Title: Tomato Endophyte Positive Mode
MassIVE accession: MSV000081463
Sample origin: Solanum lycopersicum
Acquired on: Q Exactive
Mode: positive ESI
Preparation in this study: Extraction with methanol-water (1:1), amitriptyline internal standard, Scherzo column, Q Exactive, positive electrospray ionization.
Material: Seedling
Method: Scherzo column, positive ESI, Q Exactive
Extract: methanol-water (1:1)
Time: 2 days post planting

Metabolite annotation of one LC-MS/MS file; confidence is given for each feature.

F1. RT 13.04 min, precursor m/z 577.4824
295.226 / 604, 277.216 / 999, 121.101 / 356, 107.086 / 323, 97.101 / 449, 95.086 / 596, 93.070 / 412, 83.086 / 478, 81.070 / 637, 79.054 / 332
Composition C36H65O5+; not identified further. This ion alone may not settle the call.
Annotated peaks: 79.054 C6H7+; 81.070 C6H9+; 83.086 C6H11+; 93.070 C7H9+; 95.086 C7H11+; 97.101 C7H13+; 107.086 C8H11+; 121.101 C9H13+; 277.216 C18H29O2+; 295.226 C18H31O3+

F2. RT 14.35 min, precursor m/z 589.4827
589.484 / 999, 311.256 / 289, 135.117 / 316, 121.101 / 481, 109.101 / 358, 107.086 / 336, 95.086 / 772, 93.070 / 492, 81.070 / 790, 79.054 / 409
Composition C37H65O5+; not identified further. Class: Glycerolipids.
Annotated peaks: 79.054 C6H7+; 81.070 C6H9+; 93.070 C7H9+; 95.086 C7H11+; 107.086 C8H11+; 109.101 C8H13+; 121.101 C9H13+; 135.117 C10H15+; 589.484 C37H65O5+ (precursor)

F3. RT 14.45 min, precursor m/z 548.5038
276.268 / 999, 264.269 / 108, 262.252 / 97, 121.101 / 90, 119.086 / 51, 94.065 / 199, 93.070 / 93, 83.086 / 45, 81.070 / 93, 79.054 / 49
Ion C35H66NO3+, likely [M+H]+ of C35H65NO3; structure open. Class: Sphingolipids.
Annotated peaks: 79.054 C6H7+; 81.070 C6H9+; 83.086 C6H11+; 93.070 C7H9+; 94.065 C6H8N+; 119.086 C9H11+; 121.101 C9H13+; 262.252 C18H32N+; 264.269 C18H34N+; 276.268 C19H34N+

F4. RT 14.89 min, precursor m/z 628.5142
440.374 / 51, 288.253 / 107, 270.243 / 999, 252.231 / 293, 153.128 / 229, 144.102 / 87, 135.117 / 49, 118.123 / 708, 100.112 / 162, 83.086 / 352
Ion C36H70NO7+, likely [M+H]+ of C36H69NO7; structure open. Class: Fatty Acyls.
Ranked candidates for C36H69NO7 [M+H]+: CCCCCCCC(O)CC(=O)OC(CCCCCCC)CC(=O)OC(CCCCCCC)CC(=O)NC(CO)CC(C)C (in silico), p=16%; something else, p=84%
Annotated peaks: 83.086 C6H11+; 100.112 C6H14N+; 118.123 C6H16NO+; 135.117 C10H15+; 144.102 C7H14NO2+; 153.128 C10H17O+; 252.231 C16H30NO+; 270.243 C16H32NO2+; 288.253 C16H34NO3+; 440.374 C26H50NO4+ (loss of C10H20O3)

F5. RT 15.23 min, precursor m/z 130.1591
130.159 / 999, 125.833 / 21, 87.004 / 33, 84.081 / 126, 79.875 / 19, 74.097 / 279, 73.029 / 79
Composition C8H20N+; not identified further. Class: Organonitrogen compounds.
Annotated peaks: 74.097 C4H12N+ (loss of C4H8); 130.159 C8H20N+ (precursor)
